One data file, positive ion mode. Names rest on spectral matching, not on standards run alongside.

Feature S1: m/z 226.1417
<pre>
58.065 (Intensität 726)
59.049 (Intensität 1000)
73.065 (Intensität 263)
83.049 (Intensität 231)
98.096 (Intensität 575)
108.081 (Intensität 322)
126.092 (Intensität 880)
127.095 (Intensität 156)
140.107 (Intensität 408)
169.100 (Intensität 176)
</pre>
Composition C12H20NO3+; not identified further. Confidence 0.98. Elutes at 13.4 min.
Fragment ions: 58.065 = C3H8N+ | 59.049 = C3H7O+ | 73.065 = C4H9O+ | 83.049 = C5H7O+ | 98.096 = C6H12N+ | 108.081 = C7H10N+ | 126.092 = C7H12NO+ | 140.107 = C8H14NO+ loss of C4H6O2

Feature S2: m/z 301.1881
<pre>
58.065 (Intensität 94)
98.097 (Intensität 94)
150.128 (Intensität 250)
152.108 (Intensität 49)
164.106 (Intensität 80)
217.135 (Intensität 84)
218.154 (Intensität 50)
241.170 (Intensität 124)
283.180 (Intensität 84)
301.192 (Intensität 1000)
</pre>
Ion formula probably C18H25N2O2+. Confidence 0.82. Elutes at 13.1 min.
Fragment ions: 58.065 = C3H8N+ | 98.097 = C6H12N+ | 150.128 = C10H16N+ | 152.108 = C9H14NO+ | 164.106 = C10H14NO+ | 218.154 = C14H20NO+ loss of C4H5NO | 241.170 = C16H21N2+ loss of C2H4O2 | 283.180 = C18H23N2O+ loss of H2O | 301.192 = C18H25N2O2+ (precursor)

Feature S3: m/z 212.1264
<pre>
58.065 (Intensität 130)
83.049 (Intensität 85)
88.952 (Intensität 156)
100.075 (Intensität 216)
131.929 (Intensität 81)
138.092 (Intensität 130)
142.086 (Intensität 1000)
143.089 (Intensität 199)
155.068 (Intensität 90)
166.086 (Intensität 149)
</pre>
Composition C11H18NO3+; not identified further. Confidence 0.99. Elutes at 13.2 min.
Fragment ions: 58.065 = C3H8N+ | 83.049 = C5H7O+ | 138.092 = C8H12NO+ loss of C3H6O2 | 142.086 = C7H12NO2+ loss of C4H6O | 166.086 = C9H12NO2+ loss of C2H6O

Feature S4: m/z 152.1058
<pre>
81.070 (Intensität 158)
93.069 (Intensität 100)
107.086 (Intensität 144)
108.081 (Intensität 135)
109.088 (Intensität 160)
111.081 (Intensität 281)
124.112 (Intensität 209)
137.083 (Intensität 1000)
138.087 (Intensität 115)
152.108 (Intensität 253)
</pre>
Composition C9H14NO+; not identified further. Confidence 0.99. Elutes at 13.3 min.
Fragment ions: 81.070 = C6H9+ loss of C3H5NO | 93.069 = C7H9+ loss of C2H5NO | 107.086 = C8H11+ loss of CH3NO | 108.081 = C7H10N+ loss of C2H4O | 111.081 = C7H11O+ loss of C2H3N | 124.112 = C8H14N+ loss of CO | 137.083 = C8H11NO+• | 152.108 = C9H14NO+ (precursor)

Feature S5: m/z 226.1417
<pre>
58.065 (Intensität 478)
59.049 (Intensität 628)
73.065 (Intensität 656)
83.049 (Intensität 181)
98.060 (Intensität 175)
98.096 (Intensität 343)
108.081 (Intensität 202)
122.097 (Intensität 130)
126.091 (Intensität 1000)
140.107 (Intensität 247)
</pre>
Composition C12H20NO3+; not identified further. Confidence 0.98. Elutes at 13.3 min.
Fragment ions: 58.065 = C3H8N+ | 59.049 = C3H7O+ | 73.065 = C4H9O+ | 83.049 = C5H7O+ | 98.060 = C5H8NO+ | 98.096 = C6H12N+ | 108.081 = C7H10N+ | 122.097 = C8H12N+ | 126.091 = C7H12NO+ | 140.107 = C8H14NO+ loss of C4H6O2

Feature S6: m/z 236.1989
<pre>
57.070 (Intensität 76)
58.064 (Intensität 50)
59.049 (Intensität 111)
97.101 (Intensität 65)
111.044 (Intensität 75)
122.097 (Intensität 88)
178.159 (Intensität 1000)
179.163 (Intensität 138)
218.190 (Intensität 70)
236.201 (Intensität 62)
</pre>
Composition C15H26NO+; not identified further. Confidence 0.99. Elutes at 13.7 min.
Fragment ions: 57.070 = C4H9+ | 58.064 = C3H8N+ | 59.049 = C3H7O+ | 97.101 = C7H13+ | 122.097 = C8H12N+ | 178.159 = C12H20N+ loss of C3H6O | 218.190 = C15H24N+ loss of H2O | 236.201 = C15H26NO+ (precursor)

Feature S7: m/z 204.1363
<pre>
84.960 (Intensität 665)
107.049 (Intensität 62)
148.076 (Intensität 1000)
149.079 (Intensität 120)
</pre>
Composition C13H18NO+; not identified further. Confidence 0.99. Elutes at 15.1 min.
Fragment ions: 107.049 = C7H7O+ loss of C6H11N | 148.076 = C9H10NO+ loss of C4H8

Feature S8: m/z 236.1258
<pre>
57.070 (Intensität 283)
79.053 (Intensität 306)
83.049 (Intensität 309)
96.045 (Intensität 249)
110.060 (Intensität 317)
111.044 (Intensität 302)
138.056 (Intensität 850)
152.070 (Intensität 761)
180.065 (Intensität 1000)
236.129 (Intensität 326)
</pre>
Ion C13H18NO3+, likely [M+H]+ of C13H17NO3; structure open. Confidence 0.92. Elutes at 14.7 min.
Fragment ions: 57.070 = C4H9+ | 79.053 = C6H7+ | 83.049 = C5H7O+ | 96.045 = C5H6NO+ | 110.060 = C6H8NO+ | 111.044 = C6H7O2+ | 138.056 = C7H8NO2+ loss of C6H10O | 152.070 = C8H10NO2+ loss of C5H8O | 180.065 = C9H10NO3+ loss of C4H8 | 236.129 = C13H18NO3+ (precursor)

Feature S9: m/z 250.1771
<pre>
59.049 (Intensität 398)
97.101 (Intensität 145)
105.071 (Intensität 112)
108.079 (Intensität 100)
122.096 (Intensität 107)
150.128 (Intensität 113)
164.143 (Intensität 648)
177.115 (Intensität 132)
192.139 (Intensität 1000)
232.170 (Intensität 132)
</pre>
Composition C15H24NO2+; not identified further. Confidence 0.94. Elutes at 13.0 min.
Fragment ions: 59.049 = C3H7O+ | 97.101 = C7H13+ | 105.071 = C8H9+ | 122.096 = C8H12N+ | 150.128 = C10H16N+ | 164.143 = C11H18N+ loss of C4H6O2 | 192.139 = C12H18NO+ loss of C3H6O | 232.170 = C15H22NO+ loss of H2O

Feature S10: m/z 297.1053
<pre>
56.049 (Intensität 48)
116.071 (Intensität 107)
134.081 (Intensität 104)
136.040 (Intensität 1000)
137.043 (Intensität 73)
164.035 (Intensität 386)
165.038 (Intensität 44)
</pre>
Tentative: methyl 2-[(3-formamido-2-hydroxybenzoyl)amino]-3-hydroxybutanoate (C13H16N2O6, [M+H]+), COC(=O)C(NC(=O)c1cccc(NC=O)c1O)C(C)O, or a close isomer. Elutes at 13.1 min.
Fragment ions: 116.071 = C5H10NO2+ | 134.081 = C5H12NO3+ | 136.040 = C7H6NO2+ | 164.035 = C8H6NO3+

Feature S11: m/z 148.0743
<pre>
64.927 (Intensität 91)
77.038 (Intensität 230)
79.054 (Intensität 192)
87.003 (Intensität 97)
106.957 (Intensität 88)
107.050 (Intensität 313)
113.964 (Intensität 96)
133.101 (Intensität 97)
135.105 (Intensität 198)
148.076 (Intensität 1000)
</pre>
Composition C9H10NO+; not identified further. Confidence 0.95. Elutes at 15.1 min.
Fragment ions: 77.038 = C6H5+ loss of C3H5NO | 79.054 = C6H7+ loss of C3H3NO | 107.050 = C7H7O+ loss of C2H3N | 148.076 = C9H10NO+ (precursor)

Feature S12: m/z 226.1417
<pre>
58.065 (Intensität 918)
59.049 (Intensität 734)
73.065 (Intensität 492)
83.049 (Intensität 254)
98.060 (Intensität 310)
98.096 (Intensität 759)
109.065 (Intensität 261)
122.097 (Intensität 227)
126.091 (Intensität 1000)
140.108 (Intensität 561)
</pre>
Composition C12H20NO3+; not identified further. Confidence 0.98. Elutes at 13.4 min.
Fragment ions: 58.065 = C3H8N+ | 59.049 = C3H7O+ | 73.065 = C4H9O+ | 83.049 = C5H7O+ | 98.060 = C5H8NO+ | 98.096 = C6H12N+ | 109.065 = C7H9O+ | 122.097 = C8H12N+ | 126.091 = C7H12NO+ | 140.108 = C8H14NO+ loss of C4H6O2

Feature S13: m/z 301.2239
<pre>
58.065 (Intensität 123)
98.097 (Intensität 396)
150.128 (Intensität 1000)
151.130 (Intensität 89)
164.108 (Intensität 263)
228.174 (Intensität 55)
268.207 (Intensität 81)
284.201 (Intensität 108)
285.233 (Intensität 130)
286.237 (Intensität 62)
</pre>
Ion formula probably C19H29N2O+. Confidence 0.66. Elutes at 16.1 min.
Fragment ions: 58.065 = C3H8N+ | 98.097 = C6H12N+ | 150.128 = C10H16N+ | 164.108 = C10H14NO+ | 228.174 = C16H22N+ loss of C3H7NO | 284.201 = C19H26NO+ loss of NH3

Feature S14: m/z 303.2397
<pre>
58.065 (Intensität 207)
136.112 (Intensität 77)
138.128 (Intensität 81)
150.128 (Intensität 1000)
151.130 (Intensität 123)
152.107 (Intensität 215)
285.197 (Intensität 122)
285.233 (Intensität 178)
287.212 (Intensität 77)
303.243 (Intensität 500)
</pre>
Ion formula probably C19H31N2O+. Confidence 0.58. Elutes at 13.9 min.
Fragment ions: 58.065 = C3H8N+ | 136.112 = C9H14N+ | 138.128 = C9H16N+ | 150.128 = C10H16N+ | 152.107 = C9H14NO+ | 285.233 = C19H29N2+ loss of H2O | 287.212 = C18H27N2O+ loss of CH4 | 303.243 = C19H31N2O+ (precursor)

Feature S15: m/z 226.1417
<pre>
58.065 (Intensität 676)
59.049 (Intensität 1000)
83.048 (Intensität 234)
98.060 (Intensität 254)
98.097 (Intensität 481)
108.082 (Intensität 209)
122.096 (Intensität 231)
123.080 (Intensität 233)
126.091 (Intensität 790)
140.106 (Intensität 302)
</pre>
Composition C12H20NO3+; not identified further. Confidence 0.98. Elutes at 13.0 min.
Fragment ions: 58.065 = C3H8N+ | 59.049 = C3H7O+ | 83.048 = C5H7O+ | 98.060 = C5H8NO+ | 98.097 = C6H12N+ | 122.096 = C8H12N+ | 123.080 = C8H11O+ | 126.091 = C7H12NO+ | 140.106 = C8H14NO+ loss of C4H6O2

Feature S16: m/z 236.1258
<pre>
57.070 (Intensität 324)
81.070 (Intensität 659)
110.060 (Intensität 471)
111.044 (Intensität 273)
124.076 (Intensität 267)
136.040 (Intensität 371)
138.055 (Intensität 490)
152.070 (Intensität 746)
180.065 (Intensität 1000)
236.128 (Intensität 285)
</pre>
Ion C13H18NO3+, likely [M+H]+ of C13H17NO3; structure open. Confidence 0.92. Elutes at 14.8 min.
Fragment ions: 57.070 = C4H9+ | 81.070 = C6H9+ | 110.060 = C6H8NO+ | 111.044 = C6H7O2+ | 124.076 = C7H10NO+ | 136.040 = C7H6NO2+ | 138.055 = C7H8NO2+ loss of C6H10O | 152.070 = C8H10NO2+ loss of C5H8O | 180.065 = C9H10NO3+ loss of C4H8 | 236.128 = C13H18NO3+ (precursor)

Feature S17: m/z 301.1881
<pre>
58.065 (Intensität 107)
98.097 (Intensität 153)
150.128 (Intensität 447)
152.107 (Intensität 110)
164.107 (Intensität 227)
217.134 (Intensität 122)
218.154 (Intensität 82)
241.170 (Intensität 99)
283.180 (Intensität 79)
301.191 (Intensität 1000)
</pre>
Ion formula probably C18H25N2O2+. Confidence 0.82. Elutes at 13.2 min.
Fragment ions: 58.065 = C3H8N+ | 98.097 = C6H12N+ | 150.128 = C10H16N+ | 152.107 = C9H14NO+ | 164.107 = C10H14NO+ | 217.134 = C13H17N2O+ loss of C5H8O | 218.154 = C14H20NO+ loss of C4H5NO | 241.170 = C16H21N2+ loss of C2H4O2 | 283.180 = C18H23N2O+ loss of H2O | 301.191 = C18H25N2O2+ (precursor)

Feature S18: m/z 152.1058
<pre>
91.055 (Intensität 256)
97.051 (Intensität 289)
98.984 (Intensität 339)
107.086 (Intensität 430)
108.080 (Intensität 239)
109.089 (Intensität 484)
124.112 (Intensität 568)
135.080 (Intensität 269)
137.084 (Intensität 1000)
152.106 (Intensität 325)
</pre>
Ion C9H14NO+, likely [M+H]+ of C9H13NO; structure open. Confidence 0.90. Elutes at 13.4 min.
Fragment ions: 91.055 = C7H7+ loss of C2H7NO | 107.086 = C8H11+ loss of CH3NO | 108.080 = C7H10N+ loss of C2H4O | 124.112 = C8H14N+ loss of CO | 135.080 = C9H11O+ loss of NH3 | 137.084 = C8H11NO+• | 152.106 = C9H14NO+ (precursor)

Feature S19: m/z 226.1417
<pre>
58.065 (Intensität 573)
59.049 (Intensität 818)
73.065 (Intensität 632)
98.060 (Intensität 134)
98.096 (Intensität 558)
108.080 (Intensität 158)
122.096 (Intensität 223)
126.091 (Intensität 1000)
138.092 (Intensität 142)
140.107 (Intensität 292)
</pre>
Composition C12H20NO3+; not identified further. Confidence 0.98. Elutes at 13.3 min.
Fragment ions: 58.065 = C3H8N+ | 59.049 = C3H7O+ | 73.065 = C4H9O+ | 98.060 = C5H8NO+ | 98.096 = C6H12N+ | 108.080 = C7H10N+ | 122.096 = C8H12N+ | 126.091 = C7H12NO+ | 138.092 = C8H12NO+ loss of C4H8O2 | 140.107 = C8H14NO+ loss of C4H6O2

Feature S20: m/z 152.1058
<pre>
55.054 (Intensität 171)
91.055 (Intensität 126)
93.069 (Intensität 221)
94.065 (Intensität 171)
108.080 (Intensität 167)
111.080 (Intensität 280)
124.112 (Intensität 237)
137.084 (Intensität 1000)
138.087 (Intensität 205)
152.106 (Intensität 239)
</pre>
Ion C9H14NO+, likely [M+H]+ of C9H13NO; structure open. Confidence 0.94. Elutes at 13.3 min.
Fragment ions: 55.054 = C4H7+ loss of C5H7NO | 91.055 = C7H7+ loss of C2H7NO | 93.069 = C7H9+ loss of C2H5NO | 94.065 = C6H8N+ loss of C3H6O | 108.080 = C7H10N+ loss of C2H4O | 111.080 = C7H11O+ loss of C2H3N | 124.112 = C8H14N+ loss of CO | 137.084 = C8H11NO+• | 152.106 = C9H14NO+ (precursor)

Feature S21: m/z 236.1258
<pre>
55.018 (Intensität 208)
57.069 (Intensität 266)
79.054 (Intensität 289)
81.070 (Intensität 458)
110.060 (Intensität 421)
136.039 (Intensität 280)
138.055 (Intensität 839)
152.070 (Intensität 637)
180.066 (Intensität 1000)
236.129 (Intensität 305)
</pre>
Ion C13H18NO3+, likely [M+H]+ of C13H17NO3; structure open. Confidence 0.92. Elutes at 14.7 min.
Fragment ions: 55.018 = C3H3O+ | 57.069 = C4H9+ | 79.054 = C6H7+ | 81.070 = C6H9+ | 110.060 = C6H8NO+ | 136.039 = C7H6NO2+ | 138.055 = C7H8NO2+ loss of C6H10O | 152.070 = C8H10NO2+ loss of C5H8O | 180.066 = C9H10NO3+ loss of C4H8 | 236.129 = C13H18NO3+ (precursor)

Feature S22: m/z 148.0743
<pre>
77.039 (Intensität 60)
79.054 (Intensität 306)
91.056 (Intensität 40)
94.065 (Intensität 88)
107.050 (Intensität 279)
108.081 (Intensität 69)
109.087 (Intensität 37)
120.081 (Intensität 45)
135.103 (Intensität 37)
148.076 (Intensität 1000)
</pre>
Composition C9H10NO+; not identified further. Confidence 1.00. Elutes at 15.0 min.
Fragment ions: 77.039 = C6H5+ loss of C3H5NO | 79.054 = C6H7+ loss of C3H3NO | 94.065 = C6H8N+ loss of C3H2O | 107.050 = C7H7O+ loss of C2H3N | 120.081 = C8H10N+ loss of CO | 148.076 = C9H10NO+ (precursor)

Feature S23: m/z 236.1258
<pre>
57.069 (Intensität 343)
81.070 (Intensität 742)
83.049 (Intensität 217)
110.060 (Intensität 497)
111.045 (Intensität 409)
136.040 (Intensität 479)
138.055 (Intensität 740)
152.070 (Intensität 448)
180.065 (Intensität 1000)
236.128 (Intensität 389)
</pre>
Ion C13H18NO3+, likely [M+H]+ of C13H17NO3; structure open. Confidence 0.91. Elutes at 14.6 min.
Fragment ions: 57.069 = C4H9+ | 81.070 = C6H9+ | 83.049 = C5H7O+ | 110.060 = C6H8NO+ | 111.045 = C6H7O2+ | 136.040 = C7H6NO2+ | 138.055 = C7H8NO2+ loss of C6H10O | 152.070 = C8H10NO2+ loss of C5H8O | 180.065 = C9H10NO3+ loss of C4H8 | 236.128 = C13H18NO3+ (precursor)

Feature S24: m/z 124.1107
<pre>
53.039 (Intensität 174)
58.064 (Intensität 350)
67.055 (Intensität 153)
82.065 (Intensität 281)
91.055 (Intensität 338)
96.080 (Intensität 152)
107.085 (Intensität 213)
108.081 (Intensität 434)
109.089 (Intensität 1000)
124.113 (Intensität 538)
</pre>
Ion C8H14N+, likely [M+H]+ of C8H13N; structure open. Confidence 0.94. Elutes at 14.0 min.
Fragment ions: 53.039 = C4H5+ loss of C4H9N | 58.064 = C3H8N+ loss of C5H6 | 67.055 = C5H7+ loss of C3H7N | 82.065 = C5H8N+ loss of C3H6 | 96.080 = C6H10N+ loss of C2H4 | 107.085 = C8H11+ loss of NH3 | 108.081 = C7H10N+ loss of CH4 | 124.113 = C8H14N+ (precursor)
Candidates for C8H13N [M+H]+, with the chance of each: 2,4,6-trimethyl-3,4-dihydropyridine, CC1=CC(C)CC(C)=N1: 0.11 | 2,5,6-trimethyl-3,4-dihydropyridine, CC1=NC(C)=C(C)CC1: 0.11 | 2,2,3-trimethyl-5-methylidene-1H-pyrrole, C=C1C=C(C)C(C)(C)N1: 0.07 | something else: 0.71

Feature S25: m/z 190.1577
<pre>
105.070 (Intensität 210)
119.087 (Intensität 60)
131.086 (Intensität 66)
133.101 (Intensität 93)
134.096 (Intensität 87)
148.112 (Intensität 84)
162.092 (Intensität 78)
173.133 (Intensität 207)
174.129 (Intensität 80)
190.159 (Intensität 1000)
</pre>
Ion formula probably C13H20N+. Confidence 0.52. Elutes at 12.6 min.
Fragment ions: 105.070 = C8H9+ loss of C5H11N | 131.086 = C10H11+ loss of C3H9N | 133.101 = C10H13+ loss of C3H7N | 134.096 = C9H12N+ loss of C4H8 | 148.112 = C10H14N+ loss of C3H6 | 173.133 = C13H17+ loss of NH3 | 174.129 = C12H16N+ loss of CH4 | 190.159 = C13H20N+ (precursor)

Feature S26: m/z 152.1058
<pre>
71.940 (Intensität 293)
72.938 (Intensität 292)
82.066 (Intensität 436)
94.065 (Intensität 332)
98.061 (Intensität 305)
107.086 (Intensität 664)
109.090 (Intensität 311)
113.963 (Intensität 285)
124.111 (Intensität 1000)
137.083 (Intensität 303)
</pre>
Composition C9H14NO+; not identified further. Confidence 0.98. Elutes at 14.2 min.
Fragment ions: 82.066 = C5H8N+ loss of C4H6O | 94.065 = C6H8N+ loss of C3H6O | 98.061 = C5H8NO+ loss of C4H6 | 107.086 = C8H11+ loss of CH3NO | 124.111 = C8H14N+ loss of CO | 137.083 = C8H11NO+•
Candidates for C9H13NO [M+H]+, with the chance of each: 2-Acetyl-3-ethylidene-3,4,5,6-tetrahydropyridine, CC=C1CCCN=C1C(C)=O: 0.07 | 2,3,4,5,6,7-hexahydro-cyclopent[b]azepin-8(1H)-one, O=C1CCC2=C1NCCCC2: 0.05 | something else: 0.88

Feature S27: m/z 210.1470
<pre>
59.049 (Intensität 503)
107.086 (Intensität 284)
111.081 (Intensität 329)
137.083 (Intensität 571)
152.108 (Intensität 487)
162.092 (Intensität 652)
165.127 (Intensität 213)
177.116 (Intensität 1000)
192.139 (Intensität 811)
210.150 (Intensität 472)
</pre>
Ion C12H20NO2+, likely [M+H]+ of C12H19NO2; structure open. Confidence 0.95. Elutes at 12.6 min.
Fragment ions: 59.049 = C3H7O+ | 107.086 = C8H11+ | 111.081 = C7H11O+ loss of C5H9NO | 137.083 = C8H11NO+• | 152.108 = C9H14NO+ loss of C3H6O | 162.092 = C10H12NO+ loss of C2H8O | 165.127 = C11H17O+ loss of CH3NO | 177.116 = C11H15NO+• | 192.139 = C12H18NO+ loss of H2O | 210.150 = C12H20NO2+ (precursor)

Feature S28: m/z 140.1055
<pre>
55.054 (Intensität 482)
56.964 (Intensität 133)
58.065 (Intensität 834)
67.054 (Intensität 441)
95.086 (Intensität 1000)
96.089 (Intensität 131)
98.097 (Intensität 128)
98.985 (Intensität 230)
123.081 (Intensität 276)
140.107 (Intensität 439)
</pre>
Composition C8H14NO+; not identified further. Confidence 1.00. Elutes at 12.8 min.
Fragment ions: 55.054 = C4H7+ loss of C4H7NO | 58.065 = C3H8N+ loss of C5H6O | 67.054 = C5H7+ loss of C3H7NO | 95.086 = C7H11+ loss of CH3NO | 98.097 = C6H12N+ loss of C2H2O | 123.081 = C8H11O+ loss of NH3 | 140.107 = C8H14NO+ (precursor)

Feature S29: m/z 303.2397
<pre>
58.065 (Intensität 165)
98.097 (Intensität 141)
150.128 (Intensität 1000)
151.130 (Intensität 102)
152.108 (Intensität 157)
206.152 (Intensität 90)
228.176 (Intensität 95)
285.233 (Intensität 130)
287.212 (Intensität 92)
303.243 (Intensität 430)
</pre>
Ion C19H31N2O+; neutral C19H30N2O, RDBE 6; structure open. Elutes at 14.5 min.
Fragment ions: 58.065 = C3H8N+ | 98.097 = C6H12N+ | 150.128 = C10H16N+ | 152.108 = C9H14NO+ | 228.176 = C16H22N+ loss of C3H9NO | 285.233 = C19H29N2+ loss of H2O | 287.212 = C18H27N2O+ loss of CH4 | 303.243 = C19H31N2O+ (precursor)

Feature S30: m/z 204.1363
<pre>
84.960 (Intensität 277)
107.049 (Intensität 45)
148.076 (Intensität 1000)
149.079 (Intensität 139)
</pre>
Composition C13H18NO+; not identified further. Confidence 0.99. Elutes at 15.1 min.
Fragment ions: 107.049 = C7H7O+ loss of C6H11N | 148.076 = C9H10NO+ loss of C4H8

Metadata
Species: Streptomyces sp.
Material: mycelium
Strain: CBMAI 2043
Data set: Endophytic Streptomyces sp. CBMAI 2043
